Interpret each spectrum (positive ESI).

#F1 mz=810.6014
86.0935 = 11
91.0621 = 10
104.1061 = 26 C5H14NO+
124.9913 = 9
147.0027 = 10
162.0520 = 11
184.0733 = 100
185.0747 = 9
194.0345 = 10
272.1481 = 10 C13H22NO5+
296.2850 = 9
313.2671 = 13
467.1686 = 12
468.7511 = 9
473.9644 = 9
503.4968 = 10
522.3685 = 9 C30H53NO4P+
526.3240 = 9 C28H49NO6P+
541.0972 = 13
590.8058 = 9
599.4911 = 10
624.5553 = 9 C38H74NO5+ (C8H11O3P lost)
633.0441 = 9
687.9513 = 9
690.2891 = 9
783.0475 = 10
808.5644 = 12
810.5986 = 22 C46H85NO8P+ precursor
-> [M+H]+ of PC 38:4, C46H84NO8P (rule-based lipid annotation). RT = 6.9 min

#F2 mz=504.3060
81.0673 = 8
109.1029 = 8
111.1221 = 6
120.9663 = 13
177.1063 = 7
190.9676 = 6
195.0026 = 29 C3H9NaO6P+
195.1048 = 6
222.1134 = 7
228.9795 = 6
286.8560 = 6
296.2919 = 6 C19H38NO+
318.0527 = 7
338.8514 = 7
341.3042 = 45 C21H41O3+ (C2H7NNaO4P lost)
342.3086 = 29
363.2852 = 6 C21H40NaO3+ (C2H8NO4P lost)
381.2983 = 9 C21H42NaO4+ (C2H6NO3P lost)
382.3064 = 7 C19H45NO4P+ (C4H3NaO3 lost)
443.2514 = 28 C21H41NaO6P+ (C2H7NO lost)
444.2665 = 10
461.1218 = 6
461.1773 = 6
461.2636 = 100 C21H43NaO7P+ (C2H5N lost)
462.2639 = 31
462.3221 = 7
463.2578 = 7
504.3018 = 13 C23H48NNaO7P+ precursor
-> Ion formula C23H48NNaO7P+; adduct and structure open. Likely class: Glycerophospholipids. Estimated probability 0.98. RT = 7.4 min

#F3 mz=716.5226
81.0709 = 8 C6H9+
106.0086 = 8
123.1232 = 7
125.1334 = 7 C9H17+
145.9442 = 8
165.1653 = 7
169.1503 = 7
184.0730 = 52
207.1682 = 7
211.1283 = 7
239.2372 = 11 C16H31O+
247.1269 = 7
263.2364 = 23 C18H31O+
266.2559 = 6
282.2799 = 12 C18H36NO+
293.2783 = 7
314.2759 = 7
339.2880 = 8 C21H39O3+
342.3326 = 7 C21H44NO2+
361.1452 = 9
483.0177 = 8
504.3270 = 9
575.5026 = 100 C37H67O4+ (C2H8NO4P lost)
576.5071 = 31
577.3412 = 7
577.5167 = 59 C37H69O4+ (C2H6NO4P lost)
578.5202 = 17
579.5334 = 8 C37H71O4+ (C2H4NO4P lost)
-> Ion formula C39H75NO8P+; adduct and structure open. Likely class: Glycerophospholipids. Estimated probability 0.99. RT = 8.6 min

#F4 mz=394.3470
89.0567 = 6
106.0637 = 4 C7H8N+
109.1028 = 3
112.1448 = 3
133.0991 = 4
134.0949 = 44 C9H12N+
135.0969 = 9
136.0948 = 3
139.0770 = 4
146.0426 = 4
150.0283 = 4
150.0673 = 3
156.0778 = 4
160.0866 = 4
167.0291 = 4
189.1177 = 3
280.1422 = 3
302.1405 = 4
315.7734 = 4
322.2559 = 5
323.2528 = 10
324.2706 = 5
325.2682 = 3
332.1952 = 4
353.1564 = 3
355.2402 = 3
365.7816 = 3
394.3455 = 100 C28H44N+ precursor
-> Likely formula C28H43N ([M+H]+, ion C28H44N+). Likely class: Benzene and substituted derivatives. Estimated probability 0.95. RT = 10.6 min.
Candidates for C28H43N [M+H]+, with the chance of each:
  DODPA, CC(C)(C)CC(C)(C)c1ccc(Nc2ccc(C(C)(C)CC(C)(C)C)cc2)cc1, p=0.30
  CCC(C)CC(C)(C)c1ccc(Nc2ccc(C(C)(C)CC(C)(C)C)cc2)cc1, p=0.05
  none of these, p=0.65

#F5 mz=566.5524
92.9823 = 10
147.0123 = 11
197.0783 = 11
215.0338 = 10
236.2341 = 14
240.2627 = 9
252.2685 = 23 C17H34N+
253.2611 = 9
264.2683 = 100 C18H34N+
265.2725 = 22
266.2806 = 9
280.2934 = 11
282.2766 = 61 C18H36NO+
283.2839 = 9
283.3163 = 9
294.9793 = 10
301.3153 = 11
310.3081 = 45 C20H40NO+
312.3107 = 10
327.3338 = 13
429.3278 = 15
449.3817 = 9
518.5500 = 9
522.5638 = 10
530.5325 = 10
534.4958 = 10
548.5336 = 23 C36H70NO2+ (H2O lost)
564.6497 = 11
-> ceramide; Cer 18:1;O2/18:0; C36H71NO3; [M+H]+. RT = 11.0 min

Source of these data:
Organism listed for the study: Homo sapiens
MS platform: maXis
Preparation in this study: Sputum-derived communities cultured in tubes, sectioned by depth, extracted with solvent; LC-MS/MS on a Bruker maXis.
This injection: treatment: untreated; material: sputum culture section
Title: 3D WinCF Tubes
Tags: cystic fibrosis
MassIVE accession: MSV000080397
